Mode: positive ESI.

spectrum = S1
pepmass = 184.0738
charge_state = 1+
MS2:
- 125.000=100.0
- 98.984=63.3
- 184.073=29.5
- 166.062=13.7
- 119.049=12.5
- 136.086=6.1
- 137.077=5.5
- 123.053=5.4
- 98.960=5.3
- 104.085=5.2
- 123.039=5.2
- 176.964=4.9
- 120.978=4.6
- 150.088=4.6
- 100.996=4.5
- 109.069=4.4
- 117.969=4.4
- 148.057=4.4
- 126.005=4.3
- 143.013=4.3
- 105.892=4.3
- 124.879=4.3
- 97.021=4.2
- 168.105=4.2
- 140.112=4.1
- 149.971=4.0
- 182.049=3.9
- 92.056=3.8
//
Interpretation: Composition C5H15NO4P+; not identified further. Likely class: Organic phosphoric acids and derivatives. May be an in-source fragment. Confidence 0.97. Retention 17 s.
Peak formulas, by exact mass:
m/z 98.984 H4O4P+ (C5H11N lost)
m/z 125.000 C2H6O4P+ (C3H9N lost)
m/z 166.062 C5H13NO3P+ (H2O lost)
m/z 184.073 precursor

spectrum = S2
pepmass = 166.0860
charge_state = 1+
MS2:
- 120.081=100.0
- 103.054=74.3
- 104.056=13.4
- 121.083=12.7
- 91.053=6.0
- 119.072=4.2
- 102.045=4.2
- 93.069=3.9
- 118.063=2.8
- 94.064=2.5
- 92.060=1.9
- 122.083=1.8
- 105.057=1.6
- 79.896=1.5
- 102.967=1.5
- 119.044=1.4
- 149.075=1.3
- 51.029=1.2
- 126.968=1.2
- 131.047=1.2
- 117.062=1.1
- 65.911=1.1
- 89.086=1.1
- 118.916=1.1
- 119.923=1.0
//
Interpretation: Phenylalanine, NC(Cc1ccccc1)C(=O)O; C9H11NO2, [M+H]+. No standard was run. Likely class: Carboxylic acids and derivatives. Confidence 0.92. Retention 31 s.
Peak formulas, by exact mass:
m/z 91.053 C7H7+ benzyl/tropylium
m/z 103.054 C8H7+ (CH5NO2 lost)
m/z 120.081 C8H10N+ phenylalanine immonium
Candidates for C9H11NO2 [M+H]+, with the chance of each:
0.92 Phenylalanine, NC(Cc1ccccc1)C(=O)O
0.08 not listed

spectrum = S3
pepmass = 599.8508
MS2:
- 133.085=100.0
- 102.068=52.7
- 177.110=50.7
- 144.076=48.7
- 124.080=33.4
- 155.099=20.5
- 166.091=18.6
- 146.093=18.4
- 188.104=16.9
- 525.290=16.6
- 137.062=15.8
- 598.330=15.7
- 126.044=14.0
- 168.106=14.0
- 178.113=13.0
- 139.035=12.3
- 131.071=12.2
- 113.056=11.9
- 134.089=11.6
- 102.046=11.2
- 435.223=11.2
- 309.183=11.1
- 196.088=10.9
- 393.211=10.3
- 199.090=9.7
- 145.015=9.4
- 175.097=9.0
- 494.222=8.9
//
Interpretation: Not annotated. Retention 353 s.

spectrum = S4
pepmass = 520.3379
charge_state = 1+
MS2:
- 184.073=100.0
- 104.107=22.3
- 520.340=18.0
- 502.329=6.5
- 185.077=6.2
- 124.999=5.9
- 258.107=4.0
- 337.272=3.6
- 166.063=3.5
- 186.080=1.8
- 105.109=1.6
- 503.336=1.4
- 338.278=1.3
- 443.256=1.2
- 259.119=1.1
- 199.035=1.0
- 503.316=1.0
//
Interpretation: Level 3: LPC 18:2 | C26H50NO7P | [M+H]+. Retention 508 s.
Peak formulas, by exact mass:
m/z 104.107 C5H14NO+
m/z 124.999 C2H6O4P+
m/z 184.073 C5H15NO4P+
m/z 502.329 C26H49NO6P+ (H2O lost)
m/z 520.340 precursor

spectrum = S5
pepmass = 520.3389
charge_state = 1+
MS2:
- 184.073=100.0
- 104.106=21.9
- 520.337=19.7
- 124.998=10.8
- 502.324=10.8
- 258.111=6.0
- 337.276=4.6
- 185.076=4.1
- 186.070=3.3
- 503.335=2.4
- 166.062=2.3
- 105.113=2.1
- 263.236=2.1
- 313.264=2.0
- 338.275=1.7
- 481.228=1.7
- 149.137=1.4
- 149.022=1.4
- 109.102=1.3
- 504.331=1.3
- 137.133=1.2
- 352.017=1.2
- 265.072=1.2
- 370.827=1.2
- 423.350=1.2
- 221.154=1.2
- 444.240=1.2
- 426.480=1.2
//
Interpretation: Fragments are those of a lysophosphatidylcholine. Mass fits LPC 18:2, C26H50NO7P, as [M+H]+. The chain is known only by its carbons and double bonds. Retention 510 s.
Peak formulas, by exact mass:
m/z 104.106 C5H14NO+
m/z 184.073 C5H15NO4P+
m/z 502.324 C26H49NO6P+ (H2O lost)
m/z 520.337 precursor

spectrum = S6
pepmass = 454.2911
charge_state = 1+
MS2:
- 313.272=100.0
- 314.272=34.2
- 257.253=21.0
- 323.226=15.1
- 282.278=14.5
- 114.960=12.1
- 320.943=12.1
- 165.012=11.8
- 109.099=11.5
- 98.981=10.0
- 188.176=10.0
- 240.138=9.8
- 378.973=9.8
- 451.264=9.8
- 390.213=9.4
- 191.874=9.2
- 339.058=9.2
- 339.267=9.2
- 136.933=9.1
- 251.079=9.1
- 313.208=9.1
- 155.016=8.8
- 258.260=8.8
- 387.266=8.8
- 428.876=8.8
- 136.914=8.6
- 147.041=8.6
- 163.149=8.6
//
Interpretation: Level 3: LPE 16:0 | C21H44NO7P | [M+H]+. Retention 511 s.
Peak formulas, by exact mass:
m/z 163.149 C12H19+
m/z 240.138 C16H18NO+
m/z 282.278 C18H36NO+
m/z 313.272 C19H37O3+
m/z 339.267 C17H40O4P+

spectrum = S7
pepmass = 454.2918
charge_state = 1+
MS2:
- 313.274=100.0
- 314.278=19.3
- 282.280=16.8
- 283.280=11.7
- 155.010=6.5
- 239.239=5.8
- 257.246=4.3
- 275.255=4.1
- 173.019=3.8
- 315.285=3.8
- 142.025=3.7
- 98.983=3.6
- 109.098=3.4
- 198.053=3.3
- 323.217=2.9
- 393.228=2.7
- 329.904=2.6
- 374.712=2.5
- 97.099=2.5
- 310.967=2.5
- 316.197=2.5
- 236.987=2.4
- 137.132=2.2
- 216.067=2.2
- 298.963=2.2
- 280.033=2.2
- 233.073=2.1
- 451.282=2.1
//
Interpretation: LPE 16:0, C21H44NO7P, [M+H]+; lysophosphatidylethanolamine by its class-specific fragments. Retention 518 s.
Peak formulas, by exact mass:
m/z 155.010 C3H8O5P+
m/z 257.246 C16H33O2+
m/z 282.280 C18H36NO+
m/z 313.274 C19H37O3+

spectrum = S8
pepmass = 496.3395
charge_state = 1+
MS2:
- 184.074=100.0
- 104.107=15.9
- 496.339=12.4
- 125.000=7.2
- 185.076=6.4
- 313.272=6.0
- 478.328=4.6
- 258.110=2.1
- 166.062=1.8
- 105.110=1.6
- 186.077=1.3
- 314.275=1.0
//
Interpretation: Lipid: LPC 16:0 (C24H50NO7P, [M+H]+). Branching and the place of the chain on the backbone are not determined. Retention 521 s.
Peak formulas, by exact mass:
m/z 104.107 C5H14NO+
m/z 125.000 C2H6O4P+
m/z 184.074 C5H15NO4P+
m/z 313.272 C19H37O3+
m/z 478.328 C24H49NO6P+ (H2O lost)
m/z 496.339 precursor

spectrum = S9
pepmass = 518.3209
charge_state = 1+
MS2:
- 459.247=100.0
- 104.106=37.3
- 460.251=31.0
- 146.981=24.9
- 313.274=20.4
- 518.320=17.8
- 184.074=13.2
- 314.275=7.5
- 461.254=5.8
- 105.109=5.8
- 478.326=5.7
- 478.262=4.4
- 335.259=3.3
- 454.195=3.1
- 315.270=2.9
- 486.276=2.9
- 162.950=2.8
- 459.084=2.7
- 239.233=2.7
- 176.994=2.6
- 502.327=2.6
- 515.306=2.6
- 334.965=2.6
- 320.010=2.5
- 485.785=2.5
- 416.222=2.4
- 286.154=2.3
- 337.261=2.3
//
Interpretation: Lipid LPC 16:0 (C24H50NO7P, [M+Na]+); chains and positions are not fixed. Confidence 0.93. Retention 521 s.
Peak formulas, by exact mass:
m/z 104.106 C5H14NO+
m/z 146.981 C2H5NaO4P+
m/z 313.274 C19H37O3+
m/z 459.247 C21H41NaO7P+ (C3H9N lost)
m/z 518.320 precursor

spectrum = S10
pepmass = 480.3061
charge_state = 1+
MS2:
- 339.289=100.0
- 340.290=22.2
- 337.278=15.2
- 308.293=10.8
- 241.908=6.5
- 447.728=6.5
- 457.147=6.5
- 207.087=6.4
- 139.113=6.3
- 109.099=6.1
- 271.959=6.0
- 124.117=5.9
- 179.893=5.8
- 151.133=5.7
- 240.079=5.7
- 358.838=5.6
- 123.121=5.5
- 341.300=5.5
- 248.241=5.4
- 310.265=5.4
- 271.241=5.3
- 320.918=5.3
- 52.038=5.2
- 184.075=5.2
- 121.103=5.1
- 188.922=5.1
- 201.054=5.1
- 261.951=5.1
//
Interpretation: Composition C23H47NO7P+; not identified further. Likely class: Glycerophospholipids. Confidence 0.99. Retention 526 s.
Peak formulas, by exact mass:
m/z 184.075 C12H10NO+
m/z 201.054 C12H9O3+
m/z 271.241 C20H31+
m/z 308.293 C20H38NO+
m/z 339.289 C21H39O3+

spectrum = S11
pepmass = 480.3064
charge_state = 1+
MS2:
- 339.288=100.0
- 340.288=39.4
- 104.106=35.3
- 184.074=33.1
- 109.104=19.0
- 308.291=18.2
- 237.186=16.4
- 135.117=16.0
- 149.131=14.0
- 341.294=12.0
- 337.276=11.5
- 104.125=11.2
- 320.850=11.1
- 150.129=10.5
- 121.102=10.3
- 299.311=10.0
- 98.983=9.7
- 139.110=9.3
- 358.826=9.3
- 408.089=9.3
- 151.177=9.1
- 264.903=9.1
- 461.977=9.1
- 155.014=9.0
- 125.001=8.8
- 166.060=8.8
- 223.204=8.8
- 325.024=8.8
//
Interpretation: Composition C23H47NO7P+; not identified further. Likely class: Glycerophospholipids. Confidence 0.99. Retention 529 s.
Peak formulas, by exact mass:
m/z 98.983 H4O4P+
m/z 104.106 C5H14NO+
m/z 135.117 C10H15+
m/z 149.131 C11H17+
m/z 223.204 C15H27O+
m/z 237.186 C15H25O2+
m/z 337.276 C21H37O3+
m/z 339.288 C21H39O3+

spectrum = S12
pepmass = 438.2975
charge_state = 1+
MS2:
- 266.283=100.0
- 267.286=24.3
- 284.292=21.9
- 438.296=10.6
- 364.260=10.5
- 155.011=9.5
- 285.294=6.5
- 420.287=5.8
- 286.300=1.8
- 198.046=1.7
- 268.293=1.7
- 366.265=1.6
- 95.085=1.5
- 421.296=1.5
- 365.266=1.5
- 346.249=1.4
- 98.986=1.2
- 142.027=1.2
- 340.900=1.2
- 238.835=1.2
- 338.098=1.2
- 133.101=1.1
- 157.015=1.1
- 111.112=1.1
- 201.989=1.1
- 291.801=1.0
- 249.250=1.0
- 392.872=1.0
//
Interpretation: Tentative: LPE O-16:1 (C21H44NO6P, [M+H]+). Class: ether lysophosphatidylethanolamine. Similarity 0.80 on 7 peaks. Retention 532 s.
Peak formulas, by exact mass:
m/z 95.085 C7H11+
m/z 266.283 C18H36N+
m/z 284.292 C18H38NO+
m/z 364.260 C18H39NO4P+ (C3H6O2 lost)
m/z 420.287 C21H43NO5P+ (H2O lost)
m/z 438.296 precursor

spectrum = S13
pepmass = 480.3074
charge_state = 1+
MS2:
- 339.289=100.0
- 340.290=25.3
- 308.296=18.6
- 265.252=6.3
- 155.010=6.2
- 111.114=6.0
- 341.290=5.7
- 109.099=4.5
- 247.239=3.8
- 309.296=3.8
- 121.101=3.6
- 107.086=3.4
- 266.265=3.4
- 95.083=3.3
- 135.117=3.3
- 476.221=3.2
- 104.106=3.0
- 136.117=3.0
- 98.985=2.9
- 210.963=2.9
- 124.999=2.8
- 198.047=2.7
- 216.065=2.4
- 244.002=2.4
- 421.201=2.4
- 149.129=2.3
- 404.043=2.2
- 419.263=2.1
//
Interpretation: Level 3: LPE 18:1 | C23H46NO7P | [M+H]+. Retention 532 s.
Peak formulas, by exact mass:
m/z 155.010 C3H8O5P+
m/z 265.252 C18H33O+
m/z 308.296 C20H38NO+
m/z 339.289 C21H39O3+

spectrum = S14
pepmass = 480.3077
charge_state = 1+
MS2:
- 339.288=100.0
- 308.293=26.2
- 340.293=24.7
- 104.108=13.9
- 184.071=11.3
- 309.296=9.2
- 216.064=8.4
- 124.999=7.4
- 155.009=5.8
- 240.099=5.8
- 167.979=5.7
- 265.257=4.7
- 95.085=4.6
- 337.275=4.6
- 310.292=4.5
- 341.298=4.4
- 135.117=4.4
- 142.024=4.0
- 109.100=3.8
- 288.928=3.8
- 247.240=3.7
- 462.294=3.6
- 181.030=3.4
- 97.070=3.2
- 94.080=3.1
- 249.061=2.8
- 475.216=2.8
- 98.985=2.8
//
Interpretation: Composition C23H47NO7P+; not identified further. Likely class: Glycerophospholipids. Confidence 1.00. Retention 534 s.
Peak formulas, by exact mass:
m/z 95.085 C7H11+
m/z 104.108 C5H14NO+
m/z 124.999 C2H6O4P+
m/z 135.117 C10H15+
m/z 155.009 C3H8O5P+
m/z 240.099 C8H19NO5P+
m/z 308.293 C20H38NO+
m/z 337.275 C21H37O3+
m/z 339.288 C21H39O3+

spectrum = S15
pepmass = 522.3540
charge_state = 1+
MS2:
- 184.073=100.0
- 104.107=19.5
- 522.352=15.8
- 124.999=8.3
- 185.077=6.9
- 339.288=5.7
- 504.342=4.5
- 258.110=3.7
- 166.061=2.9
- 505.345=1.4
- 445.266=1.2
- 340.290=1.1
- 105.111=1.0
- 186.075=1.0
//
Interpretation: Level 3: LPC 18:1 | C26H52NO7P | [M+H]+. Retention 535 s.
Peak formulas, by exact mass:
m/z 104.107 C5H14NO+
m/z 124.999 C2H6O4P+
m/z 184.073 C5H15NO4P+
m/z 339.288 C21H39O3+
m/z 504.342 C26H51NO6P+ (H2O lost)
m/z 522.352 precursor

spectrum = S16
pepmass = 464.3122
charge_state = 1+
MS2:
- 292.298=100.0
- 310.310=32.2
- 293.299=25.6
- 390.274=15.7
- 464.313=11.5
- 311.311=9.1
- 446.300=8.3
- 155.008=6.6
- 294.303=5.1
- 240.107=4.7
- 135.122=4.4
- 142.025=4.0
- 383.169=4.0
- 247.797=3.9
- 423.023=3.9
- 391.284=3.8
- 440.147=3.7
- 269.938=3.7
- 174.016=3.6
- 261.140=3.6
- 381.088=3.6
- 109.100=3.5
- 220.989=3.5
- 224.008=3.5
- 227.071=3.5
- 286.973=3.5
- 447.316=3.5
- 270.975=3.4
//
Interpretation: C23H47NO6P+; most likely C23H46NO6P as [M+H]+. No structure assigned. Likely class: Glycerophospholipids. Confidence 0.94. Retention 545 s.
Peak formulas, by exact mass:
m/z 142.025 C2H9NO4P+
m/z 292.298 C20H38N+
m/z 310.310 C20H40NO+
m/z 390.274 C20H41NO4P+ (C3H6O2 lost)
m/z 446.300 C23H45NO5P+ (H2O lost)
m/z 464.313 precursor
Candidates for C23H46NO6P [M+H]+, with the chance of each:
0.14 CCCCCC=CCC=CCCCCCCCCNCCOP(=O)(O)OCC(O)CO (in silico)
0.86 not listed

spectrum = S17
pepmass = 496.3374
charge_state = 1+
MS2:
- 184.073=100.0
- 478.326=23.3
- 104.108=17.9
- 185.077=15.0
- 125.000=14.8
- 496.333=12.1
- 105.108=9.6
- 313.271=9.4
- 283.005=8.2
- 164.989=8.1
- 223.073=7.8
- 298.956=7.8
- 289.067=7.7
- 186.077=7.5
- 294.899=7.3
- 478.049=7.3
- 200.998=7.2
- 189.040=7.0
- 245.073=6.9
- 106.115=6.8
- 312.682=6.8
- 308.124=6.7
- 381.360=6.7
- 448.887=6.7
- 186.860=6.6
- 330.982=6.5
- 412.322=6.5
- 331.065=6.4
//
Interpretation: LPC 16:0, C24H50NO7P, [M+H]+; lysophosphatidylcholine by its class-specific fragments. Retention 553 s.
Peak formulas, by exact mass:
m/z 104.108 C5H14NO+
m/z 125.000 C2H6O4P+
m/z 184.073 C5H15NO4P+
m/z 313.271 C19H37O3+
m/z 478.326 C24H49NO6P+ (H2O lost)
m/z 496.333 precursor

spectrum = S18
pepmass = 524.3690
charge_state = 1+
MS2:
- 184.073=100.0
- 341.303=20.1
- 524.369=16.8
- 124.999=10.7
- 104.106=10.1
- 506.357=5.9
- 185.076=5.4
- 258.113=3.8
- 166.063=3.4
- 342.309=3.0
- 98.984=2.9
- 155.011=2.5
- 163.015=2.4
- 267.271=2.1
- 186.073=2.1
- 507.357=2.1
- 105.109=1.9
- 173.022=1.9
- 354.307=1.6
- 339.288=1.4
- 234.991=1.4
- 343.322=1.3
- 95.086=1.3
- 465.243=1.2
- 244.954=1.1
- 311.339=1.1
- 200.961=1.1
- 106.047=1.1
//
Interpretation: LPC 18:0, C26H54NO7P, [M+H]+; lysophosphatidylcholine by its class-specific fragments. Retention 564 s.
Peak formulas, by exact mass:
m/z 104.106 C5H14NO+
m/z 124.999 C2H6O4P+
m/z 184.073 C5H15NO4P+
m/z 341.303 C21H41O3+
m/z 506.357 C26H53NO6P+ (H2O lost)
m/z 524.369 precursor

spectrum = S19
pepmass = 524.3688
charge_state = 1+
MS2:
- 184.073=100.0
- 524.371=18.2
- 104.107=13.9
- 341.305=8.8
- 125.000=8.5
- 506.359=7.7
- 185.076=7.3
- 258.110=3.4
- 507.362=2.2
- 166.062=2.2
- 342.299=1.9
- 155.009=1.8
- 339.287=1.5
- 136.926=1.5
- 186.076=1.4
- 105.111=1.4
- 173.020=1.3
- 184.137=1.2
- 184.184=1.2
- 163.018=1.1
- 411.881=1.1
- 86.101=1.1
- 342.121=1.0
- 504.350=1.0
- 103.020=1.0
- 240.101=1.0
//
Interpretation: LPC 18:0, C26H54NO7P, [M+H]+; lysophosphatidylcholine by its class-specific fragments. Retention 566 s.
Peak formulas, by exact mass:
m/z 104.107 C5H14NO+
m/z 125.000 C2H6O4P+
m/z 184.073 C5H15NO4P+
m/z 341.305 C21H41O3+
m/z 506.359 C26H53NO6P+ (H2O lost)
m/z 524.371 precursor

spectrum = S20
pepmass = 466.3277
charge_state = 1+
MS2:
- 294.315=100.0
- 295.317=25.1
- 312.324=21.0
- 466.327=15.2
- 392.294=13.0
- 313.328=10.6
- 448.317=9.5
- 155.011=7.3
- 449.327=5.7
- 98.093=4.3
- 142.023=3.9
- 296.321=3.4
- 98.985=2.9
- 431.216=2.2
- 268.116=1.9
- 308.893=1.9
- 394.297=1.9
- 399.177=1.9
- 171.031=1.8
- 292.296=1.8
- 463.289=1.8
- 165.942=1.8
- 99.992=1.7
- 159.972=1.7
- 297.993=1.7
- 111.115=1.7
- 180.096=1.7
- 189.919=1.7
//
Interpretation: C23H49NO6P+; most likely C23H48NO6P as [M+H]+. No structure assigned. Likely class: Glycerophospholipids. Confidence 0.96. Retention 575 s.
Peak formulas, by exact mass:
m/z 294.315 C20H40N+
m/z 312.324 C20H42NO+
m/z 392.294 C20H43NO4P+ (C3H6O2 lost)
m/z 448.317 C23H47NO5P+ (H2O lost)
m/z 466.327 precursor
Candidates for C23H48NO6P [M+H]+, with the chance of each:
0.09 CCCCCCCCC=CCCCCCCCCNCCOP(=O)(O)OCC(O)CO (in silico)
0.91 not listed

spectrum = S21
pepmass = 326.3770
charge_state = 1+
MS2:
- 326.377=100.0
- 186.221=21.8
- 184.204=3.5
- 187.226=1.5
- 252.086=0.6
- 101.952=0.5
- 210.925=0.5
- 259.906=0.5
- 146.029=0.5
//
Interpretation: Didecyl-dimethylammonium, CCCCCCCCCC[N+](C)(C)CCCCCCCCCC or a close isomer (C22H48N, [M]+). Likely class: Organonitrogen compounds. Confidence 0.95. Retention 609 s.
Peak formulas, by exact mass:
m/z 184.204 C12H26N+
m/z 186.221 C12H28N+
m/z 326.377 precursor
Candidates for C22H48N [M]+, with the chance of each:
0.50 Didecyl-dimethylammonium, CCCCCCCCCC[N+](C)(C)CCCCCCCCCC
0.50 not listed

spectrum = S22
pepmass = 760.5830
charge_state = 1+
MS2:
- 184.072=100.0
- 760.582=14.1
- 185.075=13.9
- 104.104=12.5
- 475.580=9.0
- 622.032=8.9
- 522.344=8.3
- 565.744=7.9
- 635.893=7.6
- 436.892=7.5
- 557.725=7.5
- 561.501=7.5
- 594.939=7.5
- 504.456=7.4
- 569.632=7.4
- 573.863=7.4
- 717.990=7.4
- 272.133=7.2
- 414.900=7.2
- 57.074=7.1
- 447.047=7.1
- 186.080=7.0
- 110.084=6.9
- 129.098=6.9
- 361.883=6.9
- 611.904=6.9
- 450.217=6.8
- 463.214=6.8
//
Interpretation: Level 3: PC 34:1 | C42H82NO8P | [M+H]+. Retention 640 s.
Peak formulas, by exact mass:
m/z 184.072 C5H15NO4P+
m/z 504.456 C29H63NO3P+
m/z 760.582 precursor

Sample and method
Sample origin: Homo sapiens
MS platform: maXis
Material: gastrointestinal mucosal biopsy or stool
Method: aqueous extract, maXis
Title: Human dataset
Keywords: Human, Gastrointestinal tract
